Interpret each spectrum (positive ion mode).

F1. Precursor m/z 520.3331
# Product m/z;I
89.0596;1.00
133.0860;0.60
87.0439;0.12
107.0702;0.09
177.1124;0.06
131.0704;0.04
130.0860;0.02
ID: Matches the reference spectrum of undecaethylene glycol. Formula C22H46O12, ion [M+NH4]+, structure OCCOCCOCCOCCOCCOCCOCCOCCOCCOCCOCCO. Class: Organic oxygen compounds > Organooxygen compounds. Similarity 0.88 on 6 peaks. Elutes at 333 s.
Peak formulas, by exact mass: 177.1124: C8H17O4+ (piece *CCOCCOCCOCCO) | 133.0860: C6H13O3+ (piece *CCOCCOCCO) | 131.0704: C6H11O3+ | 89.0596: C4H9O2+ (piece *CCOCCO) | 87.0439: C4H7O2+

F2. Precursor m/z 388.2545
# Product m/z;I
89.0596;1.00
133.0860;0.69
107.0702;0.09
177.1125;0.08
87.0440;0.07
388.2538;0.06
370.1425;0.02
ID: Best structure, with high confidence: Octaethylene glycol, OCCOCCOCCOCCOCCOCCOCCOCCO (C16H34O9, [M+NH4]+). Class: Organooxygen compounds. Elutes at 276 s.
Peak formulas, by exact mass: 388.2538: precursor | 177.1125: C8H17O4+ (piece *CCOCCOCCOCCO) | 133.0860: C6H13O3+ (piece *CCOCCOCCO) | 107.0702: C4H11O3+ (piece *OCCOCCO) | 89.0596: C4H9O2+ (piece *CCOCCO) | 87.0440: C4H7O2+
Structure candidates for C16H34O9 [M+NH4]+, most likely first: Octaethylene glycol, OCCOCCOCCOCCOCCOCCOCCOCCO (91%) | none of these (9%)

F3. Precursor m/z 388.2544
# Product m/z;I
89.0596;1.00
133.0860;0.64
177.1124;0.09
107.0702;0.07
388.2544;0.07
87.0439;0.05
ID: Best structure, with high confidence: Octaethylene glycol, OCCOCCOCCOCCOCCOCCOCCOCCO (C16H34O9, [M+NH4]+). Class: Organooxygen compounds. Elutes at 292 s.
Peak formulas, by exact mass: 388.2544: precursor | 177.1124: C8H17O4+ (piece *CCOCCOCCOCCO) | 133.0860: C6H13O3+ (piece *CCOCCOCCO) | 107.0702: C4H11O3+ (piece *OCCOCCO) | 89.0596: C4H9O2+ (piece *CCOCCO) | 87.0439: C4H7O2+
Structure candidates for C16H34O9 [M+NH4]+, most likely first: Octaethylene glycol, OCCOCCOCCOCCOCCOCCOCCOCCO (91%) | none of these (9%)

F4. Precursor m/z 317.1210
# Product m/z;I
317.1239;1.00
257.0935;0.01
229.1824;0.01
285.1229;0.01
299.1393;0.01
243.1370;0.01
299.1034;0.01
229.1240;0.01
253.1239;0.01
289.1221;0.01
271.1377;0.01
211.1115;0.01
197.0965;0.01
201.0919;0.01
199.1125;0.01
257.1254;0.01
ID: No confident match or formula. Elutes at 328 s.

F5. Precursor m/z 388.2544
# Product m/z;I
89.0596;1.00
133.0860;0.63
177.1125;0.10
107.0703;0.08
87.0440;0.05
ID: Best structure, with high confidence: Octaethylene glycol, OCCOCCOCCOCCOCCOCCOCCOCCO (C16H34O9, [M+NH4]+). Class: Organooxygen compounds. Elutes at 275 s.
Peak formulas, by exact mass: 177.1125: C8H17O4+ (piece *CCOCCOCCOCCO) | 133.0860: C6H13O3+ (piece *CCOCCOCCO) | 107.0703: C4H11O3+ (piece *OCCOCCO) | 89.0596: C4H9O2+ (piece *CCOCCO) | 87.0440: C4H7O2+
Structure candidates for C16H34O9 [M+NH4]+, most likely first: Octaethylene glycol, OCCOCCOCCOCCOCCOCCOCCOCCO (91%) | none of these (9%)

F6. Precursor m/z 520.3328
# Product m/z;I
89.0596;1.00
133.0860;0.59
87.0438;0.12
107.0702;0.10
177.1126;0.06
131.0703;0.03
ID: Level 2: undecaethylene glycol | C22H46O12 | [M+NH4]+ | OCCOCCOCCOCCOCCOCCOCCOCCOCCOCCOCCO. Class: Organooxygen compounds. Elutes at 334 s.
Peak formulas, by exact mass: 177.1126: C8H17O4+ (piece *CCOCCOCCOCCO) | 133.0860: C6H13O3+ (piece *CCOCCOCCO) | 131.0703: C6H11O3+ | 89.0596: C4H9O2+ (piece *CCOCCO) | 87.0438: C4H7O2+

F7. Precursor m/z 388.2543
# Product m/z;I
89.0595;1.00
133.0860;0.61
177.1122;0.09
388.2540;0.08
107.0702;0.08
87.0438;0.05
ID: Best structure, with high confidence: Octaethylene glycol, OCCOCCOCCOCCOCCOCCOCCOCCO (C16H34O9, [M+NH4]+). Class: Organooxygen compounds. Elutes at 283 s.
Peak formulas, by exact mass: 388.2540: precursor | 177.1122: C8H17O4+ (piece *CCOCCOCCOCCO) | 133.0860: C6H13O3+ (piece *CCOCCOCCO) | 107.0702: C4H11O3+ (piece *OCCOCCO) | 89.0595: C4H9O2+ (piece *CCOCCO) | 87.0438: C4H7O2+
Structure candidates for C16H34O9 [M+NH4]+, most likely first: Octaethylene glycol, OCCOCCOCCOCCOCCOCCOCCOCCO (91%) | none of these (9%)

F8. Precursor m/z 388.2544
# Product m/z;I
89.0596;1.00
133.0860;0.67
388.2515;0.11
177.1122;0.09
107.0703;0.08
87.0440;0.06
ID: Best structure, with high confidence: Octaethylene glycol, OCCOCCOCCOCCOCCOCCOCCOCCO (C16H34O9, [M+NH4]+). Class: Organooxygen compounds. Elutes at 310 s.
Peak formulas, by exact mass: 388.2515: precursor | 177.1122: C8H17O4+ (piece *CCOCCOCCOCCO) | 133.0860: C6H13O3+ (piece *CCOCCOCCO) | 107.0703: C4H11O3+ (piece *OCCOCCO) | 89.0596: C4H9O2+ (piece *CCOCCO) | 87.0440: C4H7O2+
Structure candidates for C16H34O9 [M+NH4]+, most likely first: Octaethylene glycol, OCCOCCOCCOCCOCCOCCOCCOCCO (91%) | none of these (9%)

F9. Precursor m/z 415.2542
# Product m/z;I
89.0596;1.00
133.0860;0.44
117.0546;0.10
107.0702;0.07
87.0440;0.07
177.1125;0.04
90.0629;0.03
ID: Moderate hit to Nonaethylene glycol, OCCOCCOCCOCCOCCOCCOCCOCCOCCO; C18H38O10 as [M+H]+. The formula is firmer than the structure. Class: Organooxygen compounds. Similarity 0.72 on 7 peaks. Elutes at 333 s.
Peak formulas, by exact mass: 177.1125: C8H17O4+ | 133.0860: C6H13O3+ | 107.0702: C4H11O3+ | 89.0596: C4H9O2+ | 87.0440: C4H7O2+

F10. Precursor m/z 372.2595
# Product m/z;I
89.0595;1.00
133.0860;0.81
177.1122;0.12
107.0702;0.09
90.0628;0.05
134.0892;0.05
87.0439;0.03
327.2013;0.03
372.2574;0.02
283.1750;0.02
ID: C16H38NO8+; most likely C16H34O8 as [M+NH4]+. No structure assigned. Class: Organooxygen compounds. Elutes at 270 s.
Peak formulas, by exact mass: 372.2574: precursor | 177.1122: C8H17O4+ | 133.0860: C6H13O3+ | 107.0702: C4H11O3+ | 89.0595: C4H9O2+
Structure candidates for C16H34O8 [M+NH4]+, most likely first: CCOCCOCCOCCOCCOCCOCCOCCO (30%) | none of these (70%)

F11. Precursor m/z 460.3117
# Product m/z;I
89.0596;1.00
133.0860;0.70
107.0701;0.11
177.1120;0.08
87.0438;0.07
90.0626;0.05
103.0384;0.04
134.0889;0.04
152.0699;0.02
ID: C20H46NO10+; most likely C20H42O10 as [M+NH4]+. No structure assigned. Class: Organooxygen compounds. Elutes at 296 s.
Peak formulas, by exact mass: 177.1120: C8H17O4+ | 133.0860: C6H13O3+ | 107.0701: C4H11O3+ | 89.0596: C4H9O2+ | 87.0438: C4H7O2+
Structure candidates for C20H42O10 [M+NH4]+, most likely first: OCCOCCOCCOCCOCCCCOCCOCCOCCOCCO (48%) | PEG-10EO, CCOCCOCCOCCOCCOCCOCCOCCOCCOCCO (8%) | none of these (44%)

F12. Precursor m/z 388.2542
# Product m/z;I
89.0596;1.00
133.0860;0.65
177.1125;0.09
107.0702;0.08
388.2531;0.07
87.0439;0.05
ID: Best structure, with high confidence: Octaethylene glycol, OCCOCCOCCOCCOCCOCCOCCOCCO (C16H34O9, [M+NH4]+). Class: Organooxygen compounds. Elutes at 285 s.
Peak formulas, by exact mass: 388.2531: precursor | 177.1125: C8H17O4+ (piece *CCOCCOCCOCCO) | 133.0860: C6H13O3+ (piece *CCOCCOCCO) | 107.0702: C4H11O3+ (piece *OCCOCCO) | 89.0596: C4H9O2+ (piece *CCOCCO) | 87.0439: C4H7O2+
Structure candidates for C16H34O9 [M+NH4]+, most likely first: Octaethylene glycol, OCCOCCOCCOCCOCCOCCOCCOCCO (91%) | none of these (9%)

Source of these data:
Source given for the study: environmental samples
Mass spectrometer: Q Exactive
Preparation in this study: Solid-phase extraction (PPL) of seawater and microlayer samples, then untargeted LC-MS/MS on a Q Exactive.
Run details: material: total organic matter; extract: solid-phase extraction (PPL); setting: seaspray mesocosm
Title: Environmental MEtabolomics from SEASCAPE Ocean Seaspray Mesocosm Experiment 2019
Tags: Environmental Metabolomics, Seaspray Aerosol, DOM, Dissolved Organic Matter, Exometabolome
